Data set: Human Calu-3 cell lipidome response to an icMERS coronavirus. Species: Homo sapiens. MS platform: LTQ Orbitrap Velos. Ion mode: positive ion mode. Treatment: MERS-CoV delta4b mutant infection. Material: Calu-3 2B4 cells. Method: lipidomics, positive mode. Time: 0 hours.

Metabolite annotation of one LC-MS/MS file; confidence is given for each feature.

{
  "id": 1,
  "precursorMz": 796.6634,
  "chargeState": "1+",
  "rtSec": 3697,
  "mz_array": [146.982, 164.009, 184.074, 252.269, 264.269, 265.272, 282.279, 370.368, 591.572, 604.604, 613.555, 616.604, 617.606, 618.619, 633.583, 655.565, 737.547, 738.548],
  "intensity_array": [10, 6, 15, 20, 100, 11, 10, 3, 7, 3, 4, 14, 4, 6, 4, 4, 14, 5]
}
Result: Main product ions: 616.604 C41H78NO2+, 282.279 C18H36NO+, 264.269 C18H34N+, 252.269 C17H34N+. [M+H]+ of HexCer 18:1;O2/23:1, C47H89NO8 (rule-based lipid annotation).

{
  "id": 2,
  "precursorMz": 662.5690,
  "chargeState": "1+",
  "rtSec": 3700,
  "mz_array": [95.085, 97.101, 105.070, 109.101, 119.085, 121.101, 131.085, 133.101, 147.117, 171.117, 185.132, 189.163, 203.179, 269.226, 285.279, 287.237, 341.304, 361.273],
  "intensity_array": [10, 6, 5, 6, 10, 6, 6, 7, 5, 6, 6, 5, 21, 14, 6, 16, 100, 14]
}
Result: Assigned ions: 341.304 C21H41O3+, 287.237 C20H31O+, 203.179 C15H23+. Lipid DG 18:0_20:4 (C41H72O5, [M+NH4]+), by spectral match. Belongs to diacylglycerol.

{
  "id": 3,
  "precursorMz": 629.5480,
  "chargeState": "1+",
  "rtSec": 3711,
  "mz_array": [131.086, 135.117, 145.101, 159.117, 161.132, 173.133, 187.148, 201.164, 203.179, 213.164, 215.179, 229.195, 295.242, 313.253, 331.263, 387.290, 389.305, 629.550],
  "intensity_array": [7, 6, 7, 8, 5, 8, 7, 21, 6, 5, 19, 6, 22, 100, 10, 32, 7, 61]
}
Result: Peaks explained: 387.290 C25H39O3+, 331.263 C22H35O2+, 313.253 C22H33O+, 295.242 C22H31+, 215.179 C16H23+, 201.164 C15H21+. The ion is C41H73O4+. Likely class: Glycerolipids. (p = 1.00)

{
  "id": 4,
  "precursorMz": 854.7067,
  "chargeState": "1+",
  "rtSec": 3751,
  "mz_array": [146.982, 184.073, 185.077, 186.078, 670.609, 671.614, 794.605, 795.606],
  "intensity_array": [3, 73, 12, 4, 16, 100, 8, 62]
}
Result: Not annotated.

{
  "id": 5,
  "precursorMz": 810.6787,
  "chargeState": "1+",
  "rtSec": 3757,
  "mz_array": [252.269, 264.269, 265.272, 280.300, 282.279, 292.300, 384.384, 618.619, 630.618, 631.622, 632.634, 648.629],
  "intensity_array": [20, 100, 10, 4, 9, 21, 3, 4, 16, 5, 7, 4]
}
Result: Fragment formulas: 292.300 C20H38N+, 264.269 C18H34N+, 252.269 C17H34N+. [M+H]+ of HexCer 18:1;O2/24:1, C48H91NO8 (rule-based lipid annotation).

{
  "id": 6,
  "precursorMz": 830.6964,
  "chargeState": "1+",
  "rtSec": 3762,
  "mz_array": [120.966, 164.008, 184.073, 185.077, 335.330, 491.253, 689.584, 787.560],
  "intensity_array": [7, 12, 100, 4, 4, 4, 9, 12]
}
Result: [M+H]+ of PC O-40:1, C48H96NO7P (rule-based lipid annotation).

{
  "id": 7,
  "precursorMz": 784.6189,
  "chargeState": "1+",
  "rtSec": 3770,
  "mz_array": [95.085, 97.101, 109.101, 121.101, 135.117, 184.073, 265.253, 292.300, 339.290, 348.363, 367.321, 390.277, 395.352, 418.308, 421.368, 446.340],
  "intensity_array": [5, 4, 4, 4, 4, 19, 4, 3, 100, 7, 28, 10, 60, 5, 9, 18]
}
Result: Assigned ions: 395.352 C25H47O3+, 339.290 C21H39O3+. [M+H]+ of PE O-40:3, C45H86NO7P. (p = 0.99)

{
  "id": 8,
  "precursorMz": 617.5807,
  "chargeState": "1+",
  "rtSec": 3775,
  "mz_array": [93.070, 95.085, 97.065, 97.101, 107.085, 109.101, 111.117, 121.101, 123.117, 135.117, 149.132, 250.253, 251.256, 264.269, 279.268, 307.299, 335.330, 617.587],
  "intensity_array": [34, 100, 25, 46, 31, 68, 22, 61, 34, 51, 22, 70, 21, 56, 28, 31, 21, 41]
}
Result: Fragment formulas: 264.269 C18H34N+, 250.253 C17H32N+, 135.117 C10H15+, 121.101 C9H13+, 109.101 C8H13+, 95.085 C7H11+. The ion is best explained as C36H77N2O5+.

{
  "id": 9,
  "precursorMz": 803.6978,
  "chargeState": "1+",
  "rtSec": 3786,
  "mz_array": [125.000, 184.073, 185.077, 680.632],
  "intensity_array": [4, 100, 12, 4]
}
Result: Fragments are those of a sphingomyelin. Mass fits SM 41:0;O2, C46H95N2O6P, as [M+H]+.

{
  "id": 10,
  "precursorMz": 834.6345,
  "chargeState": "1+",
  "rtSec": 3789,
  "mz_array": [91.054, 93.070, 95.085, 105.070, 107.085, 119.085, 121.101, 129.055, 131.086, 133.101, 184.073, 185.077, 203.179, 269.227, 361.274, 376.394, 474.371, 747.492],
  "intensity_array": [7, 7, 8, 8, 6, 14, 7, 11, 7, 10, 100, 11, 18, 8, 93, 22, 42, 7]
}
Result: Peaks explained: 474.371 C26H53NO4P+, 361.274 C23H37O3+, 184.073 C5H15NO4P+. The ion is C49H89NO7P+. Likely class: Glycerophospholipids. (p = 0.93)

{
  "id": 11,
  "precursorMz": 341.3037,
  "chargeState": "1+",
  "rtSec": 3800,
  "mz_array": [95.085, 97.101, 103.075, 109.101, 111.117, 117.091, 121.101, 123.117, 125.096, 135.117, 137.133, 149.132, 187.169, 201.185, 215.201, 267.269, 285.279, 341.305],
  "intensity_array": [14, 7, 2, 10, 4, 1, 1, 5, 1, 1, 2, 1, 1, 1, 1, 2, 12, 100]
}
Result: Fragments: 285.279 C18H37O2+, 95.085 C7H11+. The ion is C21H41O3+. Likely class: Glycerolipids. (p = 1.00)

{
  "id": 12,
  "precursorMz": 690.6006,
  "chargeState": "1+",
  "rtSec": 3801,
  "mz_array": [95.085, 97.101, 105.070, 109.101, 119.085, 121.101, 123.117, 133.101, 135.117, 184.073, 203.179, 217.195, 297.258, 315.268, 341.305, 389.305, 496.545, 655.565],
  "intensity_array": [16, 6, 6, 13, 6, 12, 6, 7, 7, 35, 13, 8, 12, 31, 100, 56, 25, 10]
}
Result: Main product ions: 389.305 C25H41O3+, 341.305 C21H41O3+. The ion is best explained as C43H80NO5+.

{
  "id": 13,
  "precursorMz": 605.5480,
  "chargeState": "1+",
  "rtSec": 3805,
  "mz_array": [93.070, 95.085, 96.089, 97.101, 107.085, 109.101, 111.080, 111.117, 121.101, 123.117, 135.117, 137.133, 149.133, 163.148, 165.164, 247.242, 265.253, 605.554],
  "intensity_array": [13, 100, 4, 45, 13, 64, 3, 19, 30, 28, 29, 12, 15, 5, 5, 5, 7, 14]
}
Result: Fragments: 135.117 C10H15+, 123.117 C9H15+, 121.101 C9H13+, 109.101 C8H13+, 97.101 C7H13+, 95.085 C7H11+. Ion C39H73O4+, likely [M+H-H2O]+ of C39H74O5; structure open. Likely class: Glycerolipids. (p = 0.94)

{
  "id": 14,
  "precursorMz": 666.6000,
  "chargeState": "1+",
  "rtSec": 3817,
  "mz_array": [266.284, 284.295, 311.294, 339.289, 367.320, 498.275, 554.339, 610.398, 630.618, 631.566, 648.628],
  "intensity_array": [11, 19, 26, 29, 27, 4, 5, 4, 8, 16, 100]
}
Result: Fragments: 631.566 C41H75O4+, 367.320 C23H43O3+, 339.289 C21H39O3+, 311.294 C20H39O2+, 284.295 C18H38NO+, 266.284 C18H36N+. Head-group and chain ions give diacylglycerol: DG 18:1_20:1, C41H76O5, [M+NH4]+.

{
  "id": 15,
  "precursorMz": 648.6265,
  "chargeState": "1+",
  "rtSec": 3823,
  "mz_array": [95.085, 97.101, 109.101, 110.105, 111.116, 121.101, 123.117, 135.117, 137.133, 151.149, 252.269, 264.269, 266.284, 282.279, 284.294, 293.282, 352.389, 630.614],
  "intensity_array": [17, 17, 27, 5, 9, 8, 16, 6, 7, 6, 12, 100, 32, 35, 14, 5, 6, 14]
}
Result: Assigned ions: 282.279 C18H36NO+, 264.269 C18H34N+. Cer 18:1;O2/24:1, C42H81NO3, [M+H]+; ceramide by its class-specific fragments.

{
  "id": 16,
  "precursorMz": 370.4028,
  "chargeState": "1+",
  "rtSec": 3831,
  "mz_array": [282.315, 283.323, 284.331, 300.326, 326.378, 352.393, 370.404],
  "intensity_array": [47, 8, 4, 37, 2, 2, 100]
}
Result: The ion is C24H52NO+. Likely class: Organonitrogen compounds. (p = 0.99)

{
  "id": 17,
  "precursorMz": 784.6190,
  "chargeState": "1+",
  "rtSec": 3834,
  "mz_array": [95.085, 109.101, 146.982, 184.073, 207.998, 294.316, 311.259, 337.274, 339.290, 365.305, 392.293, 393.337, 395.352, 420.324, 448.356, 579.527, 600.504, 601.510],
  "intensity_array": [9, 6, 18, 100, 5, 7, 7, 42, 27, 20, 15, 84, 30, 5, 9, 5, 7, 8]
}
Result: Main product ions: 395.352 C25H47O3+, 393.337 C25H45O3+, 337.274 C21H37O3+, 184.073 C5H15NO4P+. The ion is C45H87NO7P+. Likely class: Glycerophospholipids. (p = 0.97)

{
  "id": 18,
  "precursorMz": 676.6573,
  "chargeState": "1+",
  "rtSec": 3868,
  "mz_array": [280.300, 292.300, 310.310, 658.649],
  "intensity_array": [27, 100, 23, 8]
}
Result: Fragment formulas: 658.649 C44H84NO2+, 310.310 C20H40NO+, 292.300 C20H38N+, 280.300 C19H38N+. Ion C44H86NO3+, likely [M+H]+ of C44H85NO3; structure open. Likely class: Sphingolipids. (p = 0.99)

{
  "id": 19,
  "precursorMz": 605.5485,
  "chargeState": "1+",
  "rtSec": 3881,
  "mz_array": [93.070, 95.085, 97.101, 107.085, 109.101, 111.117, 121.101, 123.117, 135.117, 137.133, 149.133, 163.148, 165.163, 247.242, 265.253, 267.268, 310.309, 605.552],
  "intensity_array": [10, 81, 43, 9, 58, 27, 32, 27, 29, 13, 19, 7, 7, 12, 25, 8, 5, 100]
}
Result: Fragment formulas: 109.101 C8H13+, 95.085 C7H11+. Ion C39H73O4+, likely [M+H-H2O]+ of C39H74O5; structure open. Likely class: Glycerolipids. (p = 0.95)

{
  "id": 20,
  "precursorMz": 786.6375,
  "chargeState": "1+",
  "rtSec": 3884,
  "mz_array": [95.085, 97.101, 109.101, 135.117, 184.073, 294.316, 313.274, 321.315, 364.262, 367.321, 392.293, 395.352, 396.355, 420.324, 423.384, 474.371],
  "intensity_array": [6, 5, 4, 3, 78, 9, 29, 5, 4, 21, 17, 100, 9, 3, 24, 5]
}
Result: Main product ions: 423.384 C27H51O3+, 395.352 C25H47O3+, 313.274 C19H37O3+, 184.073 C5H15NO4P+. The ion is C45H89NO7P+. Likely class: Glycerophospholipids. (p = 1.00)

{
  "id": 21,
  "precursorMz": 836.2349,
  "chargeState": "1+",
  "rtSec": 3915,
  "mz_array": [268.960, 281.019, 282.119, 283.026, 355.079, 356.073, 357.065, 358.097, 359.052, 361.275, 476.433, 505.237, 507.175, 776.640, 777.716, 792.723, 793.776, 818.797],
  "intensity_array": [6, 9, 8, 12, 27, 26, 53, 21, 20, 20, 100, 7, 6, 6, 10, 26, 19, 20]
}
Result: Not annotated.

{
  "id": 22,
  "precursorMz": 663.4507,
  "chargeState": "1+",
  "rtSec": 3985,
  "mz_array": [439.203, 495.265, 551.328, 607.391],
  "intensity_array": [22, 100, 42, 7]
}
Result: Main product ions: 551.328 C34H48O4P+, 495.265 C30H40O4P+, 439.203 C26H32O4P+. [M+H]+ of Tris(2,4-di-tert-butylphenyl)phosphate (C42H63O4P); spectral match. CC(C)(C)c1ccc(OP(=O)(Oc2ccc(C(C)(C)C)cc2C(C)(C)C)Oc2ccc(C(C)(C)C)cc2C(C)(C)C)c(C(C)(C)C)c1. (Organic phosphoric acids and derivatives)

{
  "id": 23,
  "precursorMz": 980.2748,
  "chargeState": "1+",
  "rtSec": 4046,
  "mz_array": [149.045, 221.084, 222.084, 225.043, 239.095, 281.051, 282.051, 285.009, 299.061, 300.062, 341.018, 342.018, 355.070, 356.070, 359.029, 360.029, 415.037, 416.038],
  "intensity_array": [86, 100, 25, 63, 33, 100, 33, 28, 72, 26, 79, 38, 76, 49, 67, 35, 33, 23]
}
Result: No confident match or formula.

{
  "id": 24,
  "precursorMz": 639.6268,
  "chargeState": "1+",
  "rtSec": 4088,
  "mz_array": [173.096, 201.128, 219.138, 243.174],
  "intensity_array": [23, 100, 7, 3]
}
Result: Level 4: C41H82O4 | [M+H]+.

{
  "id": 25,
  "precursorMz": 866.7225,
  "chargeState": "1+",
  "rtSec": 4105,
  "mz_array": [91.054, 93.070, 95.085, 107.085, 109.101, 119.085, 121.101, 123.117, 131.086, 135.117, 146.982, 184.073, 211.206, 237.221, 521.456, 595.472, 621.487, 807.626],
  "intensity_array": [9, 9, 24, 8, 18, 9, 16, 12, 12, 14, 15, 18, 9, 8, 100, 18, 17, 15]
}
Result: Lipid: TG 52:7 (C55H92O6, [M+NH4]+).

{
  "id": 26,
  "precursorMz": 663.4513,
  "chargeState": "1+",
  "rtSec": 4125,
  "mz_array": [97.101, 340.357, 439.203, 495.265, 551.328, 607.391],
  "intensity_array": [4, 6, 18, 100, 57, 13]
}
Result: Assigned ions: 551.328 C34H48O4P+, 495.265 C30H40O4P+. [M+H]+, C42H63O4P, CC(C)(C)c1cc(C(C)(C)C)ccc1OP(=O)(Oc1ccc(C(C)(C)C)cc1C(C)(C)C)Oc1ccc(C(C)(C)C)cc1C(C)(C)C, Tris(2,4-di-tert-butylphenyl)phosphate [level 2]. (Organic acids and derivatives > Organic phosphoric acids and derivatives)

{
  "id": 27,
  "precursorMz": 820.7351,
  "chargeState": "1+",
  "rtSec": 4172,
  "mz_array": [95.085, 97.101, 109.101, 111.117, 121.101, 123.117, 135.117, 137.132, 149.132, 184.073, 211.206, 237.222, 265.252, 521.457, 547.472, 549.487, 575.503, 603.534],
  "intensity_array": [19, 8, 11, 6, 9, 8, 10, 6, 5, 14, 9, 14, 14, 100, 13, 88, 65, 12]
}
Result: Fragment formulas: 575.503 C37H67O4+, 549.487 C35H65O4+, 521.457 C33H61O4+, 95.085 C7H11+. triacylglycerol; TG 48:2; C51H94O6; [M+NH4]+.

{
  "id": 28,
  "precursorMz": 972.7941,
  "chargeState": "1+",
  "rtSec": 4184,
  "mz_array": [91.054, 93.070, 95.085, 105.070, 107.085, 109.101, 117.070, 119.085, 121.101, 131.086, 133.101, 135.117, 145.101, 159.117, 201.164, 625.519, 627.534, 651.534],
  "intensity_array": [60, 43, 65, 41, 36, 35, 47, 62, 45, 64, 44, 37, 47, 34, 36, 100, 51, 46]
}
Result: Fragment formulas: 625.519 C41H69O4+, 95.085 C7H11+. triacylglycerol; TG 60:10; C63H102O6; [M+NH4]+.

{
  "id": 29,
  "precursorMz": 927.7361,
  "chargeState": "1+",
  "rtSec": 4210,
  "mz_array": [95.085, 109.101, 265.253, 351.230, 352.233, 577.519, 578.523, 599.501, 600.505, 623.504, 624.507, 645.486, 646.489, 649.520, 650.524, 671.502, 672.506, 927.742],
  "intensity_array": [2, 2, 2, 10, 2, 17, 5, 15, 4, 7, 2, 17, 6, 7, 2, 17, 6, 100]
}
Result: Fragments: 671.502 C43H68NaO4+, 623.504 C41H67O4+, 351.230 C22H32NaO2+. Best ion formula, uncertain: C59H100NaO6+.
